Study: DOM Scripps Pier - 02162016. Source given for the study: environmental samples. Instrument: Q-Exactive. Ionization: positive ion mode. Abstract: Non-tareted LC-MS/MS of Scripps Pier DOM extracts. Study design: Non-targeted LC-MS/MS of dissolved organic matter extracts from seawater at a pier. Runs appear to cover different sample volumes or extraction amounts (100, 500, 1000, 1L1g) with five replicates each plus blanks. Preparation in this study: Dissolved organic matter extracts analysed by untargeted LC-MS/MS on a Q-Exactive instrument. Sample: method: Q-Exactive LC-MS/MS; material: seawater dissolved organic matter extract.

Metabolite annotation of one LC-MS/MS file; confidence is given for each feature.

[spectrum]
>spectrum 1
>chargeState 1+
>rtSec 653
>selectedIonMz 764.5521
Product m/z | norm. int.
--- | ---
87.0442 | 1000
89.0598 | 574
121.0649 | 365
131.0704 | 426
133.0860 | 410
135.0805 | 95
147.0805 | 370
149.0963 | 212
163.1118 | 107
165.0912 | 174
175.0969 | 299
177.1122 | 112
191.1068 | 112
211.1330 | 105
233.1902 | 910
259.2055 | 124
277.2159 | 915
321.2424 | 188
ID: Likely formula C40H74O12 ([M+NH4]+, ion C40H78NO12+). Confidence 0.95.
Peak assignments: 87.0442 = C4H7O2+; 89.0598 = C4H9O2+; 121.0649 = C8H9O+; 131.0704 = C6H11O3+; 133.0860 = C6H13O3+; 135.0805 = C9H11O+; 147.0805 = C10H11O+; 149.0963 = C10H13O+; 163.1118 = C11H15O+; 165.0912 = C10H13O2+; 175.0969 = C8H15O4+; 177.1122 = C8H17O4+; 191.1068 = C12H15O2+; 211.1330 = C12H19O3+; 233.1902 = C16H25O+; 259.2055 = C18H27O+; 277.2159 = C18H29O2+; 321.2424 = C20H33O3+

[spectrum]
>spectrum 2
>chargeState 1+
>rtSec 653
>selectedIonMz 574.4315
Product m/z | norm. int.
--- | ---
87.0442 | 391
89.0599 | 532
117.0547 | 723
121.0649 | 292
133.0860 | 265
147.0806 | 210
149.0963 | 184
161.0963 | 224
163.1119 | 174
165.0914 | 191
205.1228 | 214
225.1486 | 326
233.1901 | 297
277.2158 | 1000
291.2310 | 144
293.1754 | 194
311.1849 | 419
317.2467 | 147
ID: Likely formula C31H56O8 ([M+NH4]+, ion C31H60NO8+). Confidence 0.95.
Peak assignments: 87.0442 = C4H7O2+; 117.0547 = C5H9O3+; 121.0649 = C8H9O+; 147.0806 = C10H11O+; 149.0963 = C10H13O+; 161.0963 = C11H13O+; 163.1119 = C11H15O+; 165.0914 = C10H13O2+; 205.1228 = C13H17O2+; 225.1486 = C13H21O3+; 233.1901 = C16H25O+; 277.2158 = C18H29O2+; 293.1754 = C17H25O4+; 311.1849 = C17H27O5+

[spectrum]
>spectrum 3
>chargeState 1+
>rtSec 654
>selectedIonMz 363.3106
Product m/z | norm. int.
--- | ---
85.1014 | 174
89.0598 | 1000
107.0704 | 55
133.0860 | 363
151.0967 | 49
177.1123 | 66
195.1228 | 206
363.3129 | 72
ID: Ion formula C20H43O5+; adduct and structure open. Confidence 1.00.
Peak assignments: 85.1014 = C6H13+; 107.0704 = C4H11O3+; 151.0967 = C6H15O4+; 195.1228 = C8H19O5+; 363.3129 = C20H43O5+ precursor

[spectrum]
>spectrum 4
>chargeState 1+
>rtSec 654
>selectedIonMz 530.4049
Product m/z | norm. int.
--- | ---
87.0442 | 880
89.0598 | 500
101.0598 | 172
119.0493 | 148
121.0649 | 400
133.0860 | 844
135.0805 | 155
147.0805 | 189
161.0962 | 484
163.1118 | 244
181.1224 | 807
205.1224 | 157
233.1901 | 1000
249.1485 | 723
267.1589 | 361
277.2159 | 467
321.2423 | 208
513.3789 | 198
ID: Ion formula C29H56NO7+; adduct and structure open. Confidence 0.99.
Peak assignments: 87.0442 = C4H7O2+; 101.0598 = C5H9O2+; 119.0493 = C8H7O+; 121.0649 = C8H9O+; 135.0805 = C9H11O+; 147.0805 = C10H11O+; 161.0962 = C11H13O+; 163.1118 = C11H15O+; 181.1224 = C11H17O2+; 205.1224 = C13H17O2+; 233.1901 = C16H25O+; 249.1485 = C15H21O3+; 267.1589 = C15H23O4+; 277.2159 = C18H29O2+; 513.3789 = C29H53O7+

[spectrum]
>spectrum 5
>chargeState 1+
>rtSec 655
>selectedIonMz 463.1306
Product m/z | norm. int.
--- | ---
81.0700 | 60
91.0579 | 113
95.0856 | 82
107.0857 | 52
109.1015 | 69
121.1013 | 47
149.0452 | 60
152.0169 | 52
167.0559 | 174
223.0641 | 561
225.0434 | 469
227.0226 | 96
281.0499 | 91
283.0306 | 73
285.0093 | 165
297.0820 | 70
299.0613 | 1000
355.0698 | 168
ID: Ion formula C23H22F3N2O3S+; adduct and structure open. Confidence 0.97.
Peak assignments: 81.0700 = C6H9+; 91.0579 = C4H11S+; 95.0856 = C7H11+; 107.0857 = C8H11+; 109.1015 = C8H13+; 121.1013 = C9H13+; 297.0820 = C20H10FN2+; 299.0613 = C16H13NO3S+•; 355.0698 = C19H10F3N2O2+

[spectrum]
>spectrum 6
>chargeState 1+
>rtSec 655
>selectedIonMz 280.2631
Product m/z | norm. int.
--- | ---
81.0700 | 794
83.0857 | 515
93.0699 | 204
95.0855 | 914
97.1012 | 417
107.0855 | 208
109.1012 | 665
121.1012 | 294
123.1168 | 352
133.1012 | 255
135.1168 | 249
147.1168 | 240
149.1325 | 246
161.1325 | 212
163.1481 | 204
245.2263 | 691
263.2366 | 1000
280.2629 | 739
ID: Ion formula C18H34NO+; adduct and structure open. Confidence 0.99.
Peak assignments: 81.0700 = C6H9+; 83.0857 = C6H11+; 93.0699 = C7H9+; 95.0855 = C7H11+; 97.1012 = C7H13+; 107.0855 = C8H11+; 109.1012 = C8H13+; 121.1012 = C9H13+; 123.1168 = C9H15+; 133.1012 = C10H13+; 135.1168 = C10H15+; 147.1168 = C11H15+; 149.1325 = C11H17+; 163.1481 = C12H19+; 245.2263 = C18H29+; 263.2366 = C18H31O+; 280.2629 = C18H34NO+ precursor

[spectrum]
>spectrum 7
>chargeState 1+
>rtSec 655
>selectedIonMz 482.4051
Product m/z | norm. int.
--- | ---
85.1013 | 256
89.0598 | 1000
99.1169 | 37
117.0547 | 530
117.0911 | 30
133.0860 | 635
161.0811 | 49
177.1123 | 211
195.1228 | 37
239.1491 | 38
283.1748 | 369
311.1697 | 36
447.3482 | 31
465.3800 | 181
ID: Likely formula C25H52O7 ([M+NH4]+, ion C25H56NO7+). Confidence 0.97.
Structure candidates for C25H52O7 [M+NH4]+, most likely first: CCCCCCCCCCCCCOCCOCCOCCOCCOCCOCCO (0.30); CC(C)CCCCCCCCCCOCCOCCOCCOCCOCCOCCO (0.12); not listed (0.58)
Peak assignments: 85.1013 = C6H13+; 117.0547 = C5H9O3+; 161.0811 = C7H13O4+; 283.1748 = C12H27O7+; 465.3800 = C25H53O7+

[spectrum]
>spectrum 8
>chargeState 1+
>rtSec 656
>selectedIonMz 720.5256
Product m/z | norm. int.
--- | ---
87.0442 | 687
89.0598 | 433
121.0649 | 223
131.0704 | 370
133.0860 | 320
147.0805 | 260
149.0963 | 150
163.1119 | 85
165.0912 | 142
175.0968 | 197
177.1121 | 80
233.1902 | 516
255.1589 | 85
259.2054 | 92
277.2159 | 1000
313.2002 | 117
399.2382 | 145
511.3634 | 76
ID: Likely formula C38H70O11 ([M+NH4]+, ion C38H74NO11+). Confidence 0.93.
Peak assignments: 87.0442 = C4H7O2+; 121.0649 = C8H9O+; 131.0704 = C6H11O3+; 147.0805 = C10H11O+; 149.0963 = C10H13O+; 163.1119 = C11H15O+; 165.0912 = C10H13O2+; 175.0968 = C8H15O4+; 233.1902 = C16H25O+; 255.1589 = C14H23O4+; 259.2054 = C18H27O+; 277.2159 = C18H29O2+; 313.2002 = C17H29O5+

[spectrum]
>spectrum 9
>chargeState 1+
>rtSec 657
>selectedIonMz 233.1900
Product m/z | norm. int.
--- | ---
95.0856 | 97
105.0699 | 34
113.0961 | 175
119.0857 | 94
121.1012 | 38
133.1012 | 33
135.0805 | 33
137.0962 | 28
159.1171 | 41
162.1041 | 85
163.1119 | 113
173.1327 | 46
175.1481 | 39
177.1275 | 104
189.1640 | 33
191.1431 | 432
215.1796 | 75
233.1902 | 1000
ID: Ion formula C16H25O+; adduct and structure open. Confidence 1.00. May be an in-source fragment of 4.
Peak assignments: 95.0856 = C7H11+; 105.0699 = C8H9+; 113.0961 = C7H13O+; 119.0857 = C9H11+; 121.1012 = C9H13+; 133.1012 = C10H13+; 135.0805 = C9H11O+; 137.0962 = C9H13O+; 159.1171 = C12H15+; 162.1041 = C11H14O+•; 163.1119 = C11H15O+; 173.1327 = C13H17+; 175.1481 = C13H19+; 177.1275 = C12H17O+; 189.1640 = C14H21+; 191.1431 = C13H19O+; 215.1796 = C16H23+; 233.1902 = C16H25O+ precursor

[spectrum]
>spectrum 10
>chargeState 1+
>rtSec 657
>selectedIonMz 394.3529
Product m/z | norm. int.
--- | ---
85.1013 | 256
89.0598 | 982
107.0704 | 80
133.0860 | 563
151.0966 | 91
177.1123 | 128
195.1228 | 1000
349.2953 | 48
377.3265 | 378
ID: Likely formula C21H44O5 ([M+NH4]+, ion C21H48NO5+). Confidence 0.95.
Structure candidates for C21H44O5 [M+NH4]+, most likely first: 2-[2-[2-(2-tridecoxyethoxy)ethoxy]ethoxy]ethanol, CCCCCCCCCCCCCOCCOCCOCCOCCO (0.13); 2-[2-[2-(2-tridecan-7-yloxyethoxy)ethoxy]ethoxy]ethanol, CCCCCCC(CCCCCC)OCCOCCOCCOCCO (0.06); CCCCCCCCCCCC(C)OCCOCCOCCOCCO (in silico) (0.04); not listed (0.77)
Peak assignments: 85.1013 = C6H13+; 107.0704 = C4H11O3+; 151.0966 = C6H15O4+; 195.1228 = C8H19O5+; 349.2953 = C19H41O5+; 377.3265 = C21H45O5+

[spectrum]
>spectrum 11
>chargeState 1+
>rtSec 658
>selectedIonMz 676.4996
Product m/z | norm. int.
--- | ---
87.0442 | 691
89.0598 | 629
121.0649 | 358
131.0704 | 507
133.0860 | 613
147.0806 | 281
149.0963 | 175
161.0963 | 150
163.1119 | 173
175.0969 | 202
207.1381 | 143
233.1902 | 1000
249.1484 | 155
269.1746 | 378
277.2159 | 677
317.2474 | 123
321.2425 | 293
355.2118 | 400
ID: Likely formula C36H66O10 ([M+NH4]+, ion C36H70NO10+). Confidence 0.94.
Structure candidates for C36H66O10 [M+NH4]+, most likely first: CCCCCCCCCCCCc1ccc(OCCOCCOCCOCCOCCOCCOCCOCCOCCO)cc1 (0.07); CCCCOCCOCCOCCOCCOCCOCCOCCOCCOCCOc1ccc(C(C)(C)CC(C)(C)C)cc1 (in silico) (0.05); CCCCCCCCc1ccc(OCCOCCOCCOCCOCCOCCOCCOCCOCCOCCCC)cc1 (0.04); not listed (0.84)
Peak assignments: 87.0442 = C4H7O2+; 121.0649 = C8H9O+; 131.0704 = C6H11O3+; 147.0806 = C10H11O+; 149.0963 = C10H13O+; 161.0963 = C11H13O+; 163.1119 = C11H15O+; 175.0969 = C8H15O4+; 207.1381 = C13H19O2+; 233.1902 = C16H25O+; 249.1484 = C15H21O3+; 269.1746 = C15H25O4+; 277.2159 = C18H29O2+; 317.2474 = C21H33O2+; 321.2425 = C20H33O3+; 355.2118 = C19H31O6+

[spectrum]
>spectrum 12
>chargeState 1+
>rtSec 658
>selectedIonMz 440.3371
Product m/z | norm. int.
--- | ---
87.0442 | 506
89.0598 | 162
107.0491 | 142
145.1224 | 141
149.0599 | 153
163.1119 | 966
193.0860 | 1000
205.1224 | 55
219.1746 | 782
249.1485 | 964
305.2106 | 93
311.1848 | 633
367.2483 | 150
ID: Likely formula C25H42O5 ([M+NH4]+, ion C25H46NO5+). Confidence 0.99.
Peak assignments: 87.0442 = C4H7O2+; 107.0491 = C7H7O+; 145.1224 = C8H17O2+; 149.0599 = C9H9O2+; 163.1119 = C11H15O+; 193.0860 = C11H13O3+; 205.1224 = C13H17O2+; 219.1746 = C15H23O+; 311.1848 = C17H27O5+; 367.2483 = C21H35O5+

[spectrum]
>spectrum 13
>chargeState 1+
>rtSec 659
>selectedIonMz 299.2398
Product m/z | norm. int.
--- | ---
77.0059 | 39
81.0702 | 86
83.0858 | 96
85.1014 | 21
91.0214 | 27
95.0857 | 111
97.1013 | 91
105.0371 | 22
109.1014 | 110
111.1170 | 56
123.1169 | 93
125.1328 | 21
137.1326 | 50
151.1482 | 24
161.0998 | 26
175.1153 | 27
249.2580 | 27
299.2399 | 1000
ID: Likely formula C18H34OS ([M+H]+, ion C18H35OS+). Confidence 0.91.
Peak assignments: 77.0059 = C2H5OS+; 81.0702 = C6H9+; 83.0858 = C6H11+; 85.1014 = C6H13+; 91.0214 = C3H7OS+; 95.0857 = C7H11+; 97.1013 = C7H13+; 105.0371 = C4H9OS+; 109.1014 = C8H13+; 111.1170 = C8H15+; 123.1169 = C9H15+; 125.1328 = C9H17+; 137.1326 = C10H17+; 151.1482 = C11H19+; 161.0998 = C8H17OS+; 175.1153 = C9H19OS+; 249.2580 = C18H33+; 299.2399 = C18H35OS+ precursor

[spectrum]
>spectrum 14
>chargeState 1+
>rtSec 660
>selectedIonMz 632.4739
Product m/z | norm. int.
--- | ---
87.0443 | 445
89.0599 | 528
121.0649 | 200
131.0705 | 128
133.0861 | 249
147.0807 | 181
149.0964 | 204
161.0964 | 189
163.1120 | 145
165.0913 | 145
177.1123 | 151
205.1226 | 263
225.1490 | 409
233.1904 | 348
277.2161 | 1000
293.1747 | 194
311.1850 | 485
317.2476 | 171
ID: Likely formula C34H62O9 ([M+NH4]+, ion C34H66NO9+). Confidence 0.98.
Peak assignments: 87.0443 = C4H7O2+; 121.0649 = C8H9O+; 131.0705 = C6H11O3+; 147.0807 = C10H11O+; 149.0964 = C10H13O+; 161.0964 = C11H13O+; 163.1120 = C11H15O+; 165.0913 = C10H13O2+; 205.1226 = C13H17O2+; 225.1490 = C13H21O3+; 233.1904 = C16H25O+; 277.2161 = C18H29O2+; 293.1747 = C17H25O4+; 311.1850 = C17H27O5+; 317.2476 = C21H33O2+

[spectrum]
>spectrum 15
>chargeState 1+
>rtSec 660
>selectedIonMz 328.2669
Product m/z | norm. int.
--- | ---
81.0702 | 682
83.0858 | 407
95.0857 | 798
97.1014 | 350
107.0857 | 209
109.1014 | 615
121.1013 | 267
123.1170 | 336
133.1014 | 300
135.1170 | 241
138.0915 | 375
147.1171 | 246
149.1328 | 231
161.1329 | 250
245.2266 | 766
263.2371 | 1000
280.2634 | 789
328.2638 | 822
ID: No annotation.

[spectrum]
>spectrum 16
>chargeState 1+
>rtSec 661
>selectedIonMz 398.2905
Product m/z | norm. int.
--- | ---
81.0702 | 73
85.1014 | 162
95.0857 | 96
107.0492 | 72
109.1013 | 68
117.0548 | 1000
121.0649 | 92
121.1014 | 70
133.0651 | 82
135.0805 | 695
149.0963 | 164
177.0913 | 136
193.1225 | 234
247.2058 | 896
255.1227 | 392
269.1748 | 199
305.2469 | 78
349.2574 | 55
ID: Likely formula C22H36O5 ([M+NH4]+, ion C22H40NO5+). Confidence 0.98.
Peak assignments: 81.0702 = C6H9+; 85.1014 = C6H13+; 95.0857 = C7H11+; 107.0492 = C7H7O+; 109.1013 = C8H13+; 117.0548 = C5H9O3+; 121.0649 = C8H9O+; 121.1014 = C9H13+; 133.0651 = C9H9O+; 135.0805 = C9H11O+; 149.0963 = C10H13O+; 177.0913 = C11H13O2+; 193.1225 = C12H17O2+; 247.2058 = C17H27O+; 255.1227 = C13H19O5+; 269.1748 = C15H25O4+; 305.2469 = C20H33O2+

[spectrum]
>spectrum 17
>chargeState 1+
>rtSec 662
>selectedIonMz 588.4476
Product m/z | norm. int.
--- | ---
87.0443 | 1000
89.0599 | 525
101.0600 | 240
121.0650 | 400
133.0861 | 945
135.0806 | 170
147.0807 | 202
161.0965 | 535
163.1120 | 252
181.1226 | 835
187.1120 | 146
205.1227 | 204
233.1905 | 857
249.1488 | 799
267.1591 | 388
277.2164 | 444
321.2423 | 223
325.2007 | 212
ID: Likely formula C32H58O8 ([M+NH4]+, ion C32H62NO8+). Confidence 0.97.
Structure candidates for C32H58O8 [M+NH4]+, most likely first: CCCCOCCOCCOCCOCCOCCOCCOCCOc1ccc(C(C)(C)CC(C)(C)C)cc1 (in silico) (0.06); CCCCCCCCc1ccc(OCCOCCOCCOCCOCCOCCOCCOCCCC)cc1 (0.04); CCCCCCCCCCCCc1ccc(OCCOCCOCCOCCOCCOCCOCCO)cc1 (0.04); not listed (0.86)
Peak assignments: 87.0443 = C4H7O2+; 101.0600 = C5H9O2+; 121.0650 = C8H9O+; 135.0806 = C9H11O+; 147.0807 = C10H11O+; 161.0965 = C11H13O+; 163.1120 = C11H15O+; 181.1226 = C11H17O2+; 187.1120 = C13H15O+; 205.1227 = C13H17O2+; 233.1905 = C16H25O+; 249.1488 = C15H21O3+; 267.1591 = C15H23O4+; 277.2164 = C18H29O2+; 321.2423 = C20H33O3+

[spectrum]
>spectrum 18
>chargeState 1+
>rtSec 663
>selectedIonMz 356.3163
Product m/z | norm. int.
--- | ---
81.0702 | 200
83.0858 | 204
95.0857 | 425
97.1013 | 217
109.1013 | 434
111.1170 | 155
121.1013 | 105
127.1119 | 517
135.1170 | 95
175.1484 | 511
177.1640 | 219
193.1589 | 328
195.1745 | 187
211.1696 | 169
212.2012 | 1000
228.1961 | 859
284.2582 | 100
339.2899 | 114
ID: Ion formula C21H42NO3+; adduct and structure open. Confidence 0.94.
Peak assignments: 81.0702 = C6H9+; 83.0858 = C6H11+; 95.0857 = C7H11+; 97.1013 = C7H13+; 109.1013 = C8H13+; 111.1170 = C8H15+; 121.1013 = C9H13+; 127.1119 = C8H15O+; 135.1170 = C10H15+; 175.1484 = C13H19+; 177.1640 = C13H21+; 193.1589 = C13H21O+; 195.1745 = C13H23O+; 211.1696 = C13H23O2+; 212.2012 = C13H26NO+; 228.1961 = C13H26NO2+; 284.2582 = C17H34NO2+; 339.2899 = C21H39O3+

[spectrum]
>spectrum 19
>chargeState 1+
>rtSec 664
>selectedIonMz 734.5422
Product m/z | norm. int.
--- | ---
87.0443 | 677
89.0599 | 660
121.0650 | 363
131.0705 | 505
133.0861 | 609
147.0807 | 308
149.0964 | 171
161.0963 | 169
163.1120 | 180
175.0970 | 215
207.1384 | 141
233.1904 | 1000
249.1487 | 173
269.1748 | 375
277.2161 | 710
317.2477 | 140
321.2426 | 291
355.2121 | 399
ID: Likely formula C39H72O11 ([M+NH4]+, ion C39H76NO11+). Confidence 0.93.
Peak assignments: 87.0443 = C4H7O2+; 121.0650 = C8H9O+; 131.0705 = C6H11O3+; 147.0807 = C10H11O+; 149.0964 = C10H13O+; 161.0963 = C11H13O+; 163.1120 = C11H15O+; 175.0970 = C8H15O4+; 207.1384 = C13H19O2+; 233.1904 = C16H25O+; 249.1487 = C15H21O3+; 269.1748 = C15H25O4+; 277.2161 = C18H29O2+; 317.2477 = C21H33O2+; 321.2426 = C20H33O3+; 355.2121 = C19H31O6+

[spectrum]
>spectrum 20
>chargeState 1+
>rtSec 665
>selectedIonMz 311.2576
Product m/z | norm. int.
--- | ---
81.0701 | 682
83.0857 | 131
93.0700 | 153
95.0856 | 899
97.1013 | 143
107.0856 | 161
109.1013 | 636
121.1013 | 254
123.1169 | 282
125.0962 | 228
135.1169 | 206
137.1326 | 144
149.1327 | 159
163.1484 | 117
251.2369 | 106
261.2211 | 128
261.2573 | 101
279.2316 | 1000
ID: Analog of FA 18:2;O; mass difference +14.0157, +CH2. That gives C19H34O3 ([M+H]+). Likely change: one more CH2 (methylated form or homolog). The formula is firmer than the structure.
Peak assignments: 81.0701 = C6H9+; 83.0857 = C6H11+; 93.0700 = C7H9+; 95.0856 = C7H11+; 97.1013 = C7H13+; 107.0856 = C8H11+; 109.1013 = C8H13+; 121.1013 = C9H13+; 123.1169 = C9H15+; 125.0962 = C8H13O+; 135.1169 = C10H15+; 137.1326 = C10H17+; 149.1327 = C11H17+; 163.1484 = C12H19+; 251.2369 = C17H31O+; 261.2211 = C18H29O+; 279.2316 = C18H31O2+

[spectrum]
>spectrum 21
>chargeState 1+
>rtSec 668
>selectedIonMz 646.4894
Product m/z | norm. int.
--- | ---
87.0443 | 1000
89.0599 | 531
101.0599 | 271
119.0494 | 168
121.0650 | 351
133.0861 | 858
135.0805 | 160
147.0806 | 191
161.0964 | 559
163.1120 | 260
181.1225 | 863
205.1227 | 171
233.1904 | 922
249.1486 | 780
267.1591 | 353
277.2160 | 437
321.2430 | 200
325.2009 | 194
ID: Likely formula C35H64O9 ([M+NH4]+, ion C35H68NO9+). Confidence 0.92.
Peak assignments: 87.0443 = C4H7O2+; 101.0599 = C5H9O2+; 119.0494 = C8H7O+; 121.0650 = C8H9O+; 135.0805 = C9H11O+; 147.0806 = C10H11O+; 161.0964 = C11H13O+; 163.1120 = C11H15O+; 181.1225 = C11H17O2+; 205.1227 = C13H17O2+; 233.1904 = C16H25O+; 249.1486 = C15H21O3+; 267.1591 = C15H23O4+; 277.2160 = C18H29O2+; 321.2430 = C20H33O3+; 325.2009 = C18H29O5+

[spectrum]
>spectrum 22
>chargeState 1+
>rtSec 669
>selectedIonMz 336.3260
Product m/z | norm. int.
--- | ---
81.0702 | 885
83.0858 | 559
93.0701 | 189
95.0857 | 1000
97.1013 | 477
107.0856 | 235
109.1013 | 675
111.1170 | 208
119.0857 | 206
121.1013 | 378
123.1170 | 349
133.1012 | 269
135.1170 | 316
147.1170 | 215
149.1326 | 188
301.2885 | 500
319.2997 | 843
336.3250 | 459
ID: Ion formula C22H42NO+; adduct and structure open. Confidence 0.99.
Peak assignments: 81.0702 = C6H9+; 83.0858 = C6H11+; 93.0701 = C7H9+; 95.0857 = C7H11+; 97.1013 = C7H13+; 107.0856 = C8H11+; 109.1013 = C8H13+; 111.1170 = C8H15+; 119.0857 = C9H11+; 121.1013 = C9H13+; 123.1170 = C9H15+; 133.1012 = C10H13+; 135.1170 = C10H15+; 147.1170 = C11H15+; 149.1326 = C11H17+; 301.2885 = C22H37+; 319.2997 = C22H39O+; 336.3250 = C22H42NO+ precursor

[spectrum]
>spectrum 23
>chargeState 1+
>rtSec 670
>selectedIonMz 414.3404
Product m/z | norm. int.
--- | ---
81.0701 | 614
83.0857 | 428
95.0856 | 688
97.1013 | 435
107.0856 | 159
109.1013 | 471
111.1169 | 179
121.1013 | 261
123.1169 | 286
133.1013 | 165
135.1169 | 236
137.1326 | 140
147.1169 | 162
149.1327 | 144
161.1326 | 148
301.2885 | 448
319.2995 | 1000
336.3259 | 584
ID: Ion formula probably C24H48NO2S+. Confidence 0.56.
Peak assignments: 81.0701 = C6H9+; 83.0857 = C6H11+; 95.0856 = C7H11+; 97.1013 = C7H13+; 107.0856 = C8H11+; 109.1013 = C8H13+; 111.1169 = C8H15+; 121.1013 = C9H13+; 123.1169 = C9H15+; 133.1013 = C10H13+; 135.1169 = C10H15+; 137.1326 = C10H17+; 147.1169 = C11H15+; 149.1327 = C11H17+; 161.1326 = C12H17+; 301.2885 = C22H37+; 319.2995 = C22H39O+; 336.3259 = C22H42NO+

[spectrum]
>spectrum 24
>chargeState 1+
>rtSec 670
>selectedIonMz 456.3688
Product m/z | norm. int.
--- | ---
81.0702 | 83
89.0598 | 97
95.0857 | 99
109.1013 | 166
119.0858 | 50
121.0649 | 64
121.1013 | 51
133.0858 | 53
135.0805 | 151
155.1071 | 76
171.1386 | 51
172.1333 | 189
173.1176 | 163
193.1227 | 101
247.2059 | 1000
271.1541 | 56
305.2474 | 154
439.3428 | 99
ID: Ion formula probably C26H50NO5+. Confidence 0.70.
Peak assignments: 81.0702 = C6H9+; 95.0857 = C7H11+; 109.1013 = C8H13+; 119.0858 = C9H11+; 121.0649 = C8H9O+; 121.1013 = C9H13+; 135.0805 = C9H11O+; 155.1071 = C9H15O2+; 171.1386 = C10H19O2+; 172.1333 = C9H18NO2+; 173.1176 = C9H17O3+; 193.1227 = C12H17O2+; 247.2059 = C17H27O+; 271.1541 = C14H23O5+; 439.3428 = C26H47O5+

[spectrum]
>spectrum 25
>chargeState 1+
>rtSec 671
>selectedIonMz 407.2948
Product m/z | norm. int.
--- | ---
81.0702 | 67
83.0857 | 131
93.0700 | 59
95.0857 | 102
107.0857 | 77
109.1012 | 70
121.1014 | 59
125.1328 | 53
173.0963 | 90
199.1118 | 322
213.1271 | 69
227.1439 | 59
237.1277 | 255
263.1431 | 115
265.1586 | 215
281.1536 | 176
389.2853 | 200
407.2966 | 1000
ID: Ion formula C28H39O2+; adduct and structure open. Confidence 0.97.
Peak assignments: 81.0702 = C6H9+; 83.0857 = C6H11+; 93.0700 = C7H9+; 95.0857 = C7H11+; 107.0857 = C8H11+; 109.1012 = C8H13+; 121.1014 = C9H13+; 125.1328 = C9H17+; 173.0963 = C12H13O+; 199.1118 = C14H15O+; 213.1271 = C15H17O+; 227.1439 = C16H19O+; 237.1277 = C17H17O+; 263.1431 = C19H19O+; 265.1586 = C19H21O+; 281.1536 = C19H21O2+; 389.2853 = C28H37O+; 407.2966 = C28H39O2+ precursor

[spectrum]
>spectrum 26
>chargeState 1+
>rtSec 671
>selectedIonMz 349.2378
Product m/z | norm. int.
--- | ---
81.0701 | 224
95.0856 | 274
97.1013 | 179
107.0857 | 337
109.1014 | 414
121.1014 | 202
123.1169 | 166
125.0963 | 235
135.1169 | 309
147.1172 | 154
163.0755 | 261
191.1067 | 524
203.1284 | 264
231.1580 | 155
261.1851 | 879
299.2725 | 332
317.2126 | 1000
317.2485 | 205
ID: Ion formula C21H33O4+; adduct and structure open. Confidence 1.00.
Peak assignments: 81.0701 = C6H9+; 95.0856 = C7H11+; 97.1013 = C7H13+; 107.0857 = C8H11+; 109.1014 = C8H13+; 121.1014 = C9H13+; 123.1169 = C9H15+; 125.0963 = C8H13O+; 135.1169 = C10H15+; 147.1172 = C11H15+; 163.0755 = C10H11O2+; 191.1067 = C12H15O2+; 203.1284 = C10H19O4+; 261.1851 = C17H25O2+; 317.2126 = C20H29O3+

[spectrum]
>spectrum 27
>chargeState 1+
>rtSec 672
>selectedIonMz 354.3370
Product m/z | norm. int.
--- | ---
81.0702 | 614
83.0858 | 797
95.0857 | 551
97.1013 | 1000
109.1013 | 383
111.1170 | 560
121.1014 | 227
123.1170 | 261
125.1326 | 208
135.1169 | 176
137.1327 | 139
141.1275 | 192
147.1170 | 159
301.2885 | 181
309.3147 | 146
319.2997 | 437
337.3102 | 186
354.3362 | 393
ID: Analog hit: a known compound | NCCCCCCCCCCCCCCCC(=O)C1CCCCC1 | [M+H]+ | delta +15.9949 | +O. So [M+H]+ of C22H43NO2. The link is tentative.
Peak assignments: 81.0702 = C6H9+; 83.0858 = C6H11+; 95.0857 = C7H11+; 97.1013 = C7H13+; 109.1013 = C8H13+; 111.1170 = C8H15+; 121.1014 = C9H13+; 123.1170 = C9H15+; 125.1326 = C9H17+; 135.1169 = C10H15+; 141.1275 = C9H17O+; 319.2997 = C22H39O+; 337.3102 = C22H41O2+; 354.3362 = C22H44NO2+ precursor

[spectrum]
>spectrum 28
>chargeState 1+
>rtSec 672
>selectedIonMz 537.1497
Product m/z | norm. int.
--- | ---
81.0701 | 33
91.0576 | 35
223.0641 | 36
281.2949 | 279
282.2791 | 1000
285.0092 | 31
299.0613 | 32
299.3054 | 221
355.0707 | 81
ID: No confident match or formula.

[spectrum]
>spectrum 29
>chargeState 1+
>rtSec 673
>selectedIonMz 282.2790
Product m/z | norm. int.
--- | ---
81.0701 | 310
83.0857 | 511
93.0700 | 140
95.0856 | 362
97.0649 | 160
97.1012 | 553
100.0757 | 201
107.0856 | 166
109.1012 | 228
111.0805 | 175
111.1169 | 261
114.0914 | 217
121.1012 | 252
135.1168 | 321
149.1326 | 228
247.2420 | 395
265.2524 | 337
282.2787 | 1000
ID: Ion formula C18H36NO+; adduct and structure open. Confidence 1.00.
Peak assignments: 81.0701 = C6H9+; 83.0857 = C6H11+; 93.0700 = C7H9+; 95.0856 = C7H11+; 97.0649 = C6H9O+; 97.1012 = C7H13+; 100.0757 = C5H10NO+; 107.0856 = C8H11+; 109.1012 = C8H13+; 111.0805 = C7H11O+; 111.1169 = C8H15+; 114.0914 = C6H12NO+; 121.1012 = C9H13+; 135.1168 = C10H15+; 149.1326 = C11H17+; 247.2420 = C18H31+; 265.2524 = C18H33O+; 282.2787 = C18H36NO+ precursor
